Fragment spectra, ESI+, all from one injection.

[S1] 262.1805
strong (>30%): 262.1801 [precursor]
medium (5-30%): 57.0703 [C4H9+] 58.0656 [C3H8N+] 189.0910 [C12H13O2+ (C4H11N lost)]
weak (<5%): 89.8956 107.8822 121.1018 149.0600 [C9H9O2+] 164.1074 165.0917 179.1054 206.1170 245.1533 [C16H21O2+ (NH3 lost)] 250.3059
ID: The ion is C16H24NO2+. Elutes at 7.6 min.

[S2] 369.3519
strong (>30%): 81.0700 [C6H9+] 95.0856 [C7H11+] 109.1013 [C8H13+] 135.1167 [C10H15+] 147.1169 [C11H15+] 161.1326 [C12H17+] 369.3514 [precursor]
medium (5-30%): 83.0857 [C6H11+] 121.1013 123.1169 [C9H15+] 133.1012 149.1329 [C11H17+] 175.1484 [C13H19+] 189.1638 [C14H21+]
ID: The ion is C27H45+. Elutes at 7.4 min.

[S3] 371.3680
strong (>30%): 81.0701 [C6H9+] 95.0856 [C7H11+] 107.0857 [C8H11+] 109.1011 [C8H13+] 121.1012 123.1168 [C9H15+] 135.1167 [C10H15+] 149.1327 [C11H17+] 371.3694 [precursor]
medium (5-30%): 69.0703 [C5H9+] 83.0858 [C6H11+] 97.1013 [C7H13+] 137.1326 [C10H17+] 163.1485 [C12H19+]
ID: The ion is C27H47+. Likely class: Steroids and steroid derivatives. Elutes at 7.9 min.

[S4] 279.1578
strong (>30%): 149.0235 [C8H5O3+]
medium (5-30%): 57.0704 [C4H9+] 67.0547 [C5H7+] 84.9600 95.0857 [C7H11+] 109.1013 [C8H13+] 200.9192 228.9127 237.9088 279.1570 [precursor]
weak (<5%): 81.0700 [C6H9+] 135.1170 [C10H15+] 147.1164 150.0279
ID: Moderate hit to Dibutyl phthalate, CCCCOC(=O)c1ccccc1C(=O)OCCCC; C16H22O4 as [M+H]+. The formula is firmer than the structure. The spectrum does not separate it from Diisobutyl phthalate (CC(C)COC(=O)c1ccccc1C(=O)OCC(C)C). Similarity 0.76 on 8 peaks. Elutes at 8.2 min.

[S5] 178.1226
strong (>30%): 119.0492 [C8H7O+ (C3H9N lost)] 178.1227 [precursor]
medium (5-30%): 58.0656 [C3H8N+] 91.0543 [C7H7+ (C4H9NO lost)] 137.0823
weak (<5%): 54.0344 59.0734 88.0217 95.0604 136.0862
ID: The ion is C11H16NO+. Elutes at 7.4 min.
Chance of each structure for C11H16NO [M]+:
trimethyl(phenacyl)azanium, C[N+](C)(C)CC(=O)c1ccccc1 (0.45)
(4-formylphenyl)methyl-trimethylazanium, C[N+](C)(C)Cc1ccc(C=O)cc1 (0.07)
trimethyl-(2-oxo-1-phenylethyl)azanium, C[N+](C)(C)C(C=O)c1ccccc1 (0.04)
not listed (0.44)

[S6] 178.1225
strong (>30%): 119.0492 [C8H7O+ (C3H9N lost)] 178.1227 [precursor]
medium (5-30%): 58.0657 [C3H8N+] 91.0543 [C7H7+ (C4H9NO lost)] 137.0822
weak (<5%): 59.0734 88.0217 95.0604 120.0527 136.0856
ID: The ion is C11H16NO+. Elutes at 7.3 min.
Chance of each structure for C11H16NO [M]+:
(3-formylphenyl)methyl-trimethylazanium, C[N+](C)(C)Cc1cccc(C=O)c1 (0.18)
(2-formylphenyl)methyl-trimethylazanium, C[N+](C)(C)Cc1ccccc1C=O (0.18)
trimethyl(phenacyl)azanium, C[N+](C)(C)CC(=O)c1ccccc1 (0.16)
(4-formylphenyl)methyl-trimethylazanium, C[N+](C)(C)Cc1ccc(C=O)cc1 (0.04)
not listed (0.44)

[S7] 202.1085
strong (>30%): 161.0824 [C8H9N4+ (C2H3N lost)]
medium (5-30%): 79.0293 [C4H3N2+] 93.0448 [C5H5N2+] 120.0556 [C6H6N3+ (C4H6N2 lost)] 179.0931 202.1083 [precursor]
weak (<5%): 68.0499 121.0636 134.0713 160.0743
ID: The ion is C10H12N5+. Elutes at 7.3 min.

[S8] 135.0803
strong (>30%): 56.9653 79.0546 [C6H7+ (C3H4O lost)] 84.9599 93.0702 [C7H9+ (C2H2O lost)] 107.0858 [C8H11+ (CO lost)] 135.0806 [precursor]
medium (5-30%): 53.9397 67.0548 [C5H7+ (C4H4O lost)] 73.0650 76.9332 91.0545 [C7H7+ (C2H4O lost)] 106.0651 107.0492 [C7H7O+ (C2H4 lost)] 126.9553
ID: The ion is C9H11O+. Possibly formed in the source. Elutes at 8.0 min.

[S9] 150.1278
strong (>30%): 67.0295 91.0543 [C7H7+ (C3H9N lost)] 150.1278 [precursor]
medium (5-30%): 58.0656 [C3H8N+ (C7H8 lost)] 109.0762 110.0714
weak (<5%): 68.0499 92.0574 106.0733 107.0603 108.0682 110.0838 111.0791 122.0712
ID: The ion is C10H16N+. Elutes at 7.5 min.

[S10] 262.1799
strong (>30%): 262.1799 [precursor]
medium (5-30%): 57.0704 [C4H9+] 58.0656 [C3H8N+] 189.0911 [C12H13O2+ (C4H11N lost)]
weak (<5%): 81.0699 [C6H9+] 107.0853 149.0607 161.0965 [C11H13O+] 165.0920 203.1799 205.1231 206.1188 220.1700 245.1526 [C16H21O2+ (NH3 lost)]
ID: The ion is C16H24NO2+. Elutes at 7.4 min.

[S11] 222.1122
strong (>30%): 58.0657 [C3H8N+] 119.0492 [C8H7O+] 178.1229 [C11H16NO+ (CO2 lost)] 222.1125 [precursor]
medium (5-30%): 91.0543 [C7H7+] 135.0444 [C8H7O2+ (C4H9NO lost)] 139.9629 149.0234 [C8H5O3+ (C4H11N lost)] 157.9741 163.0395 [C9H7O3+ (C3H9N lost)] 176.9809 199.9965
weak (<5%): 111.9681 153.9807
ID: The ion is C12H16NO3+. Elutes at 8.1 min.
Chance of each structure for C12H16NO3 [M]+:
C[N+](C)(C)CC(=O)c1ccc(C(=O)O)cc1 (in silico) (0.10)
C[N+](C)(C)C(C(=O)O)C(=O)c1ccccc1 (in silico) (0.10)
not listed (0.80)

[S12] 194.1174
strong (>30%): 135.0441 [C8H7O2+ (C3H9N lost)] 194.1176 [precursor]
medium (5-30%): 58.0657 [C3H8N+] 111.9684 141.9704 142.9790 170.9731
weak (<5%): 89.0598 105.0701 [C8H9+ (C3H7NO2 lost)] 107.0492 [C7H7O+ (C4H9NO lost)] 109.9586 129.9788 133.1011 156.9577
ID: The ion is C11H16NO2+. Elutes at 8.1 min.
Chance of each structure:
4-[2-(methylamino)propyl]benzoic acid, CNC(C)Cc1ccc(C(=O)O)cc1 as [M+H]+ (0.06)
3,4-Methylenedioxy-N-methylamphetamine (MDMA), CNC(C)Cc1ccc2c(c1)OCO2 as [M+H]+ (0.06)
(4-carboxyphenyl)methyl-trimethylazanium, C[N+](C)(C)Cc1ccc(C(=O)O)cc1 as [M]+ (0.05)
not listed (0.83)

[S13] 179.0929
strong (>30%): 58.0656 [C3H8N+] 119.0492 137.0822 [C6H9N4+ (C2H2O lost)]
medium (5-30%): 68.0498 [C4H6N+] 91.0543 95.0604 [C5H7N2+ (C3H4N2O lost)] 96.0554 [C4H6N3+ (C4H5NO lost)] 110.0711 [C5H8N3+ (C3H3NO lost)] 120.0526 136.0869 [C7H10N3+ (HNCO lost)] 138.0662 [C6H8N3O+ (C2H3N lost)] 179.0934 [precursor]
weak (<5%): 138.1025 162.1026
ID: The ion is C8H11N4O+. Elutes at 7.5 min.

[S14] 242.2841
strong (>30%): 57.0704 [C4H9+] 242.2844 [precursor]
medium (5-30%): 71.0859 [C5H11+] 85.1013 [C6H13+]
weak (<5%): 178.9595 202.1090 220.1201
ID: The ion is C16H36N+. Likely class: Organonitrogen compounds. Elutes at 7.3 min.

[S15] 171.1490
strong (>30%): 72.0447 [C3H6NO+ (C6H13N lost)] 89.0711 [C3H9N2O+ (C6H10 lost)] 171.1492 [precursor]
medium (5-30%): 55.0547 [C4H7+] 83.0857 [C6H11+ (C3H8N2O lost)]
weak (<5%): 60.0448 97.1015 128.1428
ID: C9H19N2O+; most likely C9H18N2O as [M+H]+. No structure assigned. Elutes at 7.3 min.
Chance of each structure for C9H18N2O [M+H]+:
3-Cyclohexyl-1,1-dimethylurea, CN(C)C(=O)NC1CCCCC1 (0.28)
not listed (0.72)

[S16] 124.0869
strong (>30%): 124.0870 [precursor]
medium (5-30%): 81.0449 [C4H5N2+ (C2H5N lost)] 82.0527 83.0605 [C4H7N2+ (C2H3N lost)]
weak (<5%): 54.0344 [C3H4N+ (C3H6N2 lost)] 56.0500 [C3H6N+ (C3H4N2 lost)] 68.0499 [C4H6N+ (C2H4N2 lost)] 80.0498 84.0446 95.0604 [C5H7N2+ (CH3N lost)] 96.0683 97.0762 [C5H9N2+ (HCN lost)] 107.0604 [C6H7N2+ (NH3 lost)]
ID: The ion is C6H10N3+. Elutes at 7.5 min.

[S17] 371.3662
strong (>30%): 69.0703 [C5H9+] 81.0701 [C6H9+] 83.0857 [C6H11+] 95.0856 [C7H11+] 109.1013 [C8H13+] 121.1014 123.1167 [C9H15+] 135.1169 [C10H15+] 149.1329 [C11H17+] 163.1483 [C12H19+] 371.3665 [precursor]
medium (5-30%): 67.0546 [C5H7+] 97.1012 [C7H13+] 177.1638 [C13H21+]
ID: The ion is C27H47+. Elutes at 8.1 min.

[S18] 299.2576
strong (>30%): 57.0704 [C4H9+] 67.0546 [C5H7+] 69.0703 [C5H9+] 71.0859 [C5H11+] 81.0701 [C6H9+] 83.0857 [C6H11+] 95.0856 [C7H11+] 97.1013 [C7H13+] 109.1012 [C8H13+] 123.1172 [C9H15+] 141.1275 [C9H17O+] 245.2266 [C18H29+ (3 H2O lost)]
medium (5-30%): 107.0857 [C8H11+] 111.1170 [C8H15+]
ID: C18H35O3+; most likely C18H34O3 as [M+H]+. No structure assigned. Elutes at 8.1 min.
Chance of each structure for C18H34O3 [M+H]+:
9-Oxooctadecanoic acid, CCCCCCCCCC(=O)CCCCCCCC(=O)O (0.46)
10-Oxooctadecanoic acid, CCCCCCCCC(=O)CCCCCCCCC(=O)O (0.05)
FA 18:1+1O, CCCCCCCCC1OC1CCCCCCCC(=O)O (0.04)
not listed (0.45)

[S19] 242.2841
strong (>30%): 57.0704 [C4H9+] 242.2843 [precursor]
medium (5-30%): 71.0859 [C5H11+] 85.1013 [C6H13+] 114.9563 178.9598
weak (<5%): 58.0738 64.0162 69.0702 132.9669 177.9796 196.9705 199.2251 201.9761
ID: The ion is C16H36N+. Elutes at 7.7 min.

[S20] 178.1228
strong (>30%): 119.0492 [C8H7O+ (C3H9N lost)] 178.1227 [precursor]
medium (5-30%): 58.0656 [C3H8N+] 91.0543 [C7H7+ (C4H9NO lost)] 111.9684 128.9508 146.9614 155.9748
weak (<5%): 55.9349 59.0734 88.9686 120.0525 129.9791 169.9778
ID: The ion is C11H16NO+. Elutes at 7.8 min.
Chance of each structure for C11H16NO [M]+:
(2-formylphenyl)methyl-trimethylazanium, C[N+](C)(C)Cc1ccccc1C=O (0.28)
trimethyl(phenacyl)azanium, C[N+](C)(C)CC(=O)c1ccccc1 (0.17)
(3-formylphenyl)methyl-trimethylazanium, C[N+](C)(C)Cc1cccc(C=O)c1 (0.11)
(4-formylphenyl)methyl-trimethylazanium, C[N+](C)(C)Cc1ccc(C=O)cc1 (0.07)
not listed (0.37)

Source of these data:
Source: Homo sapiens
Mass spectrometer: Q Exactive
Study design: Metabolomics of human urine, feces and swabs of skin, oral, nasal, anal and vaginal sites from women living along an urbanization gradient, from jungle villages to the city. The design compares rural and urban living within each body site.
Sample: clinical group: healthy; extract: ethanol-water (9:1); method: C18 positive ESI, Q Exactive; material: anal region
Project: Amerindians UrbanizationGradient
